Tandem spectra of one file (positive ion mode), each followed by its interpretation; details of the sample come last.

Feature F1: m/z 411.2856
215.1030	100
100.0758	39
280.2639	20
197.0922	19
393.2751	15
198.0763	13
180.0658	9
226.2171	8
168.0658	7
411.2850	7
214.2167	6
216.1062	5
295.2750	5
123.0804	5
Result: Ion formula probably C22H39N2O5+. Confidence 0.84. RT = 409 s.
Assigned peaks: 411.2850 = C22H39N2O5+ (precursor) | 393.2751 = C22H37N2O4+ (loss of H2O) | 295.2750 = C18H35N2O+ | 280.2639 = C18H34NO+ | 226.2171 = C14H28NO+ | 215.1030 = C9H15N2O4+ | 214.2167 = C13H28NO+ | 198.0763 = C9H12NO4+ | 197.0922 = C9H13N2O3+ | 180.0658 = C9H10NO3+ | 168.0658 = C8H10NO3+ | 123.0804 = C8H11O+ | 100.0758 = C5H10NO+

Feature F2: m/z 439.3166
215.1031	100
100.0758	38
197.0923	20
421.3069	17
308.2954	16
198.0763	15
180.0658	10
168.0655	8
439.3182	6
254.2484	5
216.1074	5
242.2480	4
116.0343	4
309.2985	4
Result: Ion formula probably C24H43N2O5+. Confidence 0.53. RT = 443 s.
Assigned peaks: 439.3182 = C24H43N2O5+ (precursor) | 421.3069 = C24H41N2O4+ (loss of H2O) | 308.2954 = C20H38NO+ | 254.2484 = C16H32NO+ | 242.2480 = C15H32NO+ | 215.1031 = C9H15N2O4+ | 198.0763 = C9H12NO4+ | 197.0923 = C9H13N2O3+ | 180.0658 = C9H10NO3+ | 168.0655 = C8H10NO3+ | 100.0758 = C5H10NO+

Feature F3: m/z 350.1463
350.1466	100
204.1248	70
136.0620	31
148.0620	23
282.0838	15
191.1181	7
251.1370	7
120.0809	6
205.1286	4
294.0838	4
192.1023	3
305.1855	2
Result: C15H20N5O5+; most likely C15H19N5O5 as [M+H]+. No structure assigned. Confidence 0.93. RT = 174 s.
Structure candidates for C15H19N5O5 [M+H]+, most likely first: CC(C)=CCNc1ncnc2c1ncn2C1OC(C(=O)O)C(O)C1O (in silico) 14% | other 86%
Assigned peaks: 350.1466 = C15H20N5O5+ (precursor) | 294.0838 = C11H12N5O5+ (loss of C4H8) | 282.0838 = C10H12N5O5+ (loss of C5H8) | 251.1370 = C11H17N5O2+• | 204.1248 = C10H14N5+ | 192.1023 = C11H14NO2+ | 191.1181 = C11H15N2O+ | 148.0620 = C6H6N5+ | 136.0620 = C5H6N5+ | 120.0809 = C8H10N+

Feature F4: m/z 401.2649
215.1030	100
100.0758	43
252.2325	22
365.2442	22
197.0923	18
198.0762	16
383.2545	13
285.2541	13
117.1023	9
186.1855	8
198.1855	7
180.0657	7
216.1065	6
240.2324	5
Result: C20H37N2O6+; most likely C20H36N2O6 as [M+H]+. No structure assigned. Confidence 0.94. RT = 353 s.
Assigned peaks: 383.2545 = C20H35N2O5+ (loss of H2O) | 365.2442 = C20H33N2O4+ (loss of 2 H2O) | 285.2541 = C16H33N2O2+ | 252.2325 = C16H30NO+ | 240.2324 = C15H30NO+ | 215.1030 = C9H15N2O4+ | 198.1855 = C12H24NO+ | 198.0762 = C9H12NO4+ | 197.0923 = C9H13N2O3+ | 186.1855 = C11H24NO+ | 180.0657 = C9H10NO3+ | 117.1023 = C5H13N2O+ | 100.0758 = C5H10NO+

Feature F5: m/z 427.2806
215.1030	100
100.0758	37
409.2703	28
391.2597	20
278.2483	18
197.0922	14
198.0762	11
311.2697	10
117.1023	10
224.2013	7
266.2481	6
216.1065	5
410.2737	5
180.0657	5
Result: Ion formula probably C22H39N2O6+. Confidence 0.82. RT = 381 s.
Assigned peaks: 409.2703 = C22H37N2O5+ (loss of H2O) | 391.2597 = C22H35N2O4+ (loss of 2 H2O) | 311.2697 = C18H35N2O2+ | 278.2483 = C18H32NO+ | 266.2481 = C17H32NO+ | 224.2013 = C14H26NO+ | 215.1030 = C9H15N2O4+ | 198.0762 = C9H12NO4+ | 197.0922 = C9H13N2O3+ | 180.0657 = C9H10NO3+ | 117.1023 = C5H13N2O+ | 100.0758 = C5H10NO+

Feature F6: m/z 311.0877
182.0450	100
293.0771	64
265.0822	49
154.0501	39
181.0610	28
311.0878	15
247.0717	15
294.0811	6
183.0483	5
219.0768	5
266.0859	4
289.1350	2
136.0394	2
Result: C13H15N2O7+; most likely C13H14N2O7 as [M+H]+. No structure assigned. Confidence 1.00. RT = 136 s.
Assigned peaks: 311.0878 = C13H15N2O7+ (precursor) | 293.0771 = C13H13N2O6+ (loss of H2O) | 265.0822 = C12H13N2O5+ (loss of CH2O2) | 247.0717 = C12H11N2O4+ (loss of CH2O2 + H2O) | 219.0768 = C11H11N2O3+ (loss of C2H4O4) | 182.0450 = C8H8NO4+ | 181.0610 = C8H9N2O3+ | 154.0501 = C7H8NO3+

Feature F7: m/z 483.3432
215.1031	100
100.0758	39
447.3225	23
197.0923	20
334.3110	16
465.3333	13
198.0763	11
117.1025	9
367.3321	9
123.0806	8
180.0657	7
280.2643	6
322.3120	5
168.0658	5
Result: The ion is C26H47N2O6+. Confidence 0.96. RT = 456 s.
Assigned peaks: 465.3333 = C26H45N2O5+ (loss of H2O) | 447.3225 = C26H43N2O4+ (loss of 2 H2O) | 367.3321 = C22H43N2O2+ | 334.3110 = C22H40NO+ | 322.3120 = C21H40NO+ | 280.2643 = C18H34NO+ | 215.1031 = C9H15N2O4+ | 198.0763 = C9H12NO4+ | 197.0923 = C9H13N2O3+ | 180.0657 = C9H10NO3+ | 168.0658 = C8H10NO3+ | 123.0806 = C8H11O+ | 117.1025 = C5H13N2O+ | 100.0758 = C5H10NO+

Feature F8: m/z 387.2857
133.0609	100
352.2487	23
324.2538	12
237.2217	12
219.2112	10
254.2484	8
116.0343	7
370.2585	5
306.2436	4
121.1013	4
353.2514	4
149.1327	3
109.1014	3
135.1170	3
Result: The ion is C20H39N2O5+. Likely class: Carboxylic acids and derivatives. Confidence 1.00. RT = 430 s.
Assigned peaks: 370.2585 = C20H36NO5+ (loss of NH3) | 352.2487 = C20H34NO4+ (loss of H2O + NH3) | 324.2538 = C19H34NO3+ (loss of CH5NO2) | 306.2436 = C19H32NO2+ (loss of CH7NO3) | 254.2484 = C16H32NO+ | 237.2217 = C16H29O+ | 219.2112 = C16H27+ | 133.0609 = C4H9N2O3+ | 116.0343 = C4H6NO3+

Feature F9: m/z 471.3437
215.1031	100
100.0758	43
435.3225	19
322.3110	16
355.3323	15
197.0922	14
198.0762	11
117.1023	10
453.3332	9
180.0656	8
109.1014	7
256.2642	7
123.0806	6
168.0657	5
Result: C25H47N2O6+; most likely C25H46N2O6 as [M+H]+. No structure assigned. Confidence 0.93. RT = 457 s.
Assigned peaks: 453.3332 = C25H45N2O5+ (loss of H2O) | 435.3225 = C25H43N2O4+ (loss of 2 H2O) | 355.3323 = C21H43N2O2+ | 322.3110 = C21H40NO+ | 256.2642 = C16H34NO+ | 215.1031 = C9H15N2O4+ | 198.0762 = C9H12NO4+ | 197.0922 = C9H13N2O3+ | 180.0656 = C9H10NO3+ | 168.0657 = C8H10NO3+ | 123.0806 = C8H11O+ | 117.1023 = C5H13N2O+ | 109.1014 = C8H13+ | 100.0758 = C5H10NO+

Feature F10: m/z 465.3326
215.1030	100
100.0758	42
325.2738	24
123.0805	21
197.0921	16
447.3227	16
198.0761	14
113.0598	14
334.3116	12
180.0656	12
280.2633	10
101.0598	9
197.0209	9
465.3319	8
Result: Ion formula probably C26H45N2O5+. Confidence 0.79. RT = 452 s.
Assigned peaks: 465.3319 = C26H45N2O5+ (precursor) | 447.3227 = C26H43N2O4+ (loss of H2O) | 334.3116 = C22H40NO+ | 325.2738 = C20H37O3+ | 280.2633 = C18H34NO+ | 215.1030 = C9H15N2O4+ | 198.0761 = C9H12NO4+ | 197.0921 = C9H13N2O3+ | 180.0656 = C9H10NO3+ | 123.0805 = C8H11O+ | 113.0598 = C6H9O2+ | 101.0598 = C5H9O2+ | 100.0758 = C5H10NO+

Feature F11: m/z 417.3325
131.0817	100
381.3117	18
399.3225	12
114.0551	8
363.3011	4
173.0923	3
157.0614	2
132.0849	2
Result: C22H45N2O5+; most likely C22H44N2O5 as [M+H]+. No structure assigned. Confidence 0.98. RT = 387 s.
Assigned peaks: 399.3225 = C22H43N2O4+ (loss of H2O) | 381.3117 = C22H41N2O3+ (loss of 2 H2O) | 363.3011 = C22H39N2O2+ (loss of 3 H2O) | 131.0817 = C5H11N2O2+ | 114.0551 = C5H8NO2+

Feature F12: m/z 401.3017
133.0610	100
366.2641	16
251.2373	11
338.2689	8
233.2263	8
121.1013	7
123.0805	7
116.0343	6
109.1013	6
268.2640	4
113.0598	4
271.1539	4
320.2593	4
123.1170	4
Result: C21H41N2O5+; most likely C21H40N2O5 as [M+H]+. No structure assigned. Confidence 0.99. RT = 446 s.
Assigned peaks: 366.2641 = C21H36NO4+ (loss of H2O + NH3) | 338.2689 = C20H36NO3+ (loss of CH5NO2) | 268.2640 = C17H34NO+ | 251.2373 = C17H31O+ | 233.2263 = C17H29+ | 133.0610 = C4H9N2O3+ | 123.0805 = C8H11O+ | 121.1013 = C9H13+ | 116.0343 = C4H6NO3+ | 109.1013 = C8H13+

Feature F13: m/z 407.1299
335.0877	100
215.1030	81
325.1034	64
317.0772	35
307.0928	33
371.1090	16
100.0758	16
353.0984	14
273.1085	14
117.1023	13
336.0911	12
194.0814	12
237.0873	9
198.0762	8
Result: C15H23N2O11+; most likely C15H22N2O11 as [M+H]+. No structure assigned. Confidence 0.96. RT = 36 s.
Assigned peaks: 371.1090 = C15H19N2O9+ (loss of 2 H2O) | 353.0984 = C15H17N2O8+ (loss of 3 H2O) | 335.0877 = C15H15N2O7+ (loss of H8O4) | 325.1034 = C14H17N2O7+ (loss of CH6O4) | 317.0772 = C15H13N2O6+ (loss of H10O5) | 307.0928 = C14H15N2O6+ | 273.1085 = C11H17N2O6+ | 237.0873 = C11H13N2O4+ | 215.1030 = C9H15N2O4+ | 198.0762 = C9H12NO4+ | 194.0814 = C10H12NO3+ | 117.1023 = C5H13N2O+ | 100.0758 = C5H10NO+

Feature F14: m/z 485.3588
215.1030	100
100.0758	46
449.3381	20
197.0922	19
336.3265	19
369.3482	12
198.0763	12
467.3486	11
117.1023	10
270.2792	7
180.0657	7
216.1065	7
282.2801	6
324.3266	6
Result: C26H49N2O6+; most likely C26H48N2O6 as [M+H]+. No structure assigned. Confidence 0.84. RT = 469 s.
Assigned peaks: 467.3486 = C26H47N2O5+ (loss of H2O) | 449.3381 = C26H45N2O4+ (loss of 2 H2O) | 369.3482 = C22H45N2O2+ | 336.3265 = C22H42NO+ | 324.3266 = C21H42NO+ | 282.2801 = C18H36NO+ | 270.2792 = C17H36NO+ | 215.1030 = C9H15N2O4+ | 198.0763 = C9H12NO4+ | 197.0922 = C9H13N2O3+ | 180.0657 = C9H10NO3+ | 117.1023 = C5H13N2O+ | 100.0758 = C5H10NO+

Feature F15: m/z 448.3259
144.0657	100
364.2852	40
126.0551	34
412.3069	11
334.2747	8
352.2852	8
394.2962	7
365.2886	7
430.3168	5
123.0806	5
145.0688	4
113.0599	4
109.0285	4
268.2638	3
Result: C23H46NO7+; most likely C23H45NO7 as [M+H]+. No structure assigned. Confidence 0.97. RT = 424 s.
Assigned peaks: 430.3168 = C23H44NO6+ (loss of H2O) | 412.3069 = C23H42NO5+ (loss of 2 H2O) | 394.2962 = C23H40NO4+ (loss of 3 H2O) | 364.2852 = C22H38NO3+ (loss of CH8O4) | 352.2852 = C21H38NO3+ (loss of C2H8O4) | 334.2747 = C21H36NO2+ | 144.0657 = C6H10NO3+ | 126.0551 = C6H8NO2+ | 123.0806 = C8H11O+

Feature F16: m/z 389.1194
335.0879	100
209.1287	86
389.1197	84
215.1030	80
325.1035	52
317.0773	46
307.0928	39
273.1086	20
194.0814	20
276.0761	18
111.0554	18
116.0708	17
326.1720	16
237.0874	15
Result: C15H21N2O10+; most likely C15H20N2O10 as [M+H]+. No structure assigned. Confidence 0.78. RT = 37 s.
Assigned peaks: 389.1197 = C15H21N2O10+ (precursor) | 335.0879 = C15H15N2O7+ (loss of 3 H2O) | 325.1035 = C14H17N2O7+ (loss of CH2O2 + H2O) | 317.0773 = C15H13N2O6+ (loss of H8O4) | 307.0928 = C14H15N2O6+ (loss of CH6O4) | 273.1086 = C11H17N2O6+ | 237.0874 = C11H13N2O4+ | 215.1030 = C9H15N2O4+ | 209.1287 = C11H17N2O2+ | 194.0814 = C10H12NO3+ | 116.0708 = C5H10NO2+ | 111.0554 = C5H7N2O+

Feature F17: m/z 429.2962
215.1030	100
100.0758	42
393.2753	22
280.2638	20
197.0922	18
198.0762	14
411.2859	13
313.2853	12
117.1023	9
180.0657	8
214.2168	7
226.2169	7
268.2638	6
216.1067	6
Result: C22H41N2O6+; most likely C22H40N2O6 as [M+H]+. No structure assigned. Confidence 0.79. RT = 409 s.
Assigned peaks: 411.2859 = C22H39N2O5+ (loss of H2O) | 393.2753 = C22H37N2O4+ (loss of 2 H2O) | 313.2853 = C18H37N2O2+ | 280.2638 = C18H34NO+ | 268.2638 = C17H34NO+ | 226.2169 = C14H28NO+ | 215.1030 = C9H15N2O4+ | 214.2168 = C13H28NO+ | 198.0762 = C9H12NO4+ | 197.0922 = C9H13N2O3+ | 180.0657 = C9H10NO3+ | 117.1023 = C5H13N2O+ | 100.0758 = C5H10NO+

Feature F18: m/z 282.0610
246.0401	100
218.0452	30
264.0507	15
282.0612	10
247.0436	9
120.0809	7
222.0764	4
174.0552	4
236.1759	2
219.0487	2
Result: C12H12NO7+; most likely C12H11NO7 as [M+H]+. No structure assigned. Confidence 0.96. RT = 38 s.
Assigned peaks: 282.0612 = C12H12NO7+ (precursor) | 264.0507 = C12H10NO6+ (loss of H2O) | 246.0401 = C12H8NO5+ (loss of 2 H2O) | 218.0452 = C11H8NO4+ (loss of CH2O2 + H2O) | 120.0809 = C8H10N+

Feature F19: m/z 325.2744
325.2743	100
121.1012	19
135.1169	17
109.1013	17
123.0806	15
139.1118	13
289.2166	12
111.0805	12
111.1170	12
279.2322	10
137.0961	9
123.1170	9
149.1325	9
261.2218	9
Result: The ion is C20H37O3+. Confidence 0.98. RT = 422 s.
Assigned peaks: 325.2743 = C20H37O3+ (precursor) | 279.2322 = C18H31O2+ (loss of C2H6O) | 261.2218 = C18H29O+ (loss of C2H8O2) | 149.1325 = C11H17+ | 139.1118 = C9H15O+ | 137.0961 = C9H13O+ | 135.1169 = C10H15+ | 123.1170 = C9H15+ | 123.0806 = C8H11O+ | 121.1012 = C9H13+ | 111.1170 = C8H15+ | 111.0805 = C7H11O+ | 109.1013 = C8H13+

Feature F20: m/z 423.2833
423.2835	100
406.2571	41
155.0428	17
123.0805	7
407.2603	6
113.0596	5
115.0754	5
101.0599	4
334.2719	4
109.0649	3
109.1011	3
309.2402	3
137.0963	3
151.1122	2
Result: C21H40N2NaO5+; most likely C21H40N2O5 as [M+Na]+. No structure assigned. Confidence 0.98. RT = 441 s.
Structure candidates for C21H40N2O5 [M+Na]+, most likely first: CCCCCCCCCCCCCCC(O)CC(=O)NC(CC(N)=O)C(=O)O (in silico) 8% | other 92%
Assigned peaks: 423.2835 = C21H40N2NaO5+ (precursor) | 406.2571 = C21H37NNaO5+ (loss of NH3) | 334.2719 = C19H37NNaO2+ (loss of C2H3NO3) | 309.2402 = C17H34NaO3+ | 155.0428 = C4H8N2NaO3+ | 151.1122 = C10H15O+ | 137.0963 = C9H13O+ | 123.0805 = C8H11O+ | 115.0754 = C6H11O2+ | 113.0596 = C6H9O2+ | 109.1011 = C8H13+ | 109.0649 = C7H9O+ | 101.0599 = C5H9O2+

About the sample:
Source: Chryseobacterium sp. YR459
Mass spectrometer: Q Exactive
Sample: method: C18 reverse phase, positive mode, Q Exactive; medium: R2A; strain: Chryseobacterium sp. YR459; extract: methanol-water (1:1); material: culture supernatant
Data set: Populus trees 153 microbial isolates
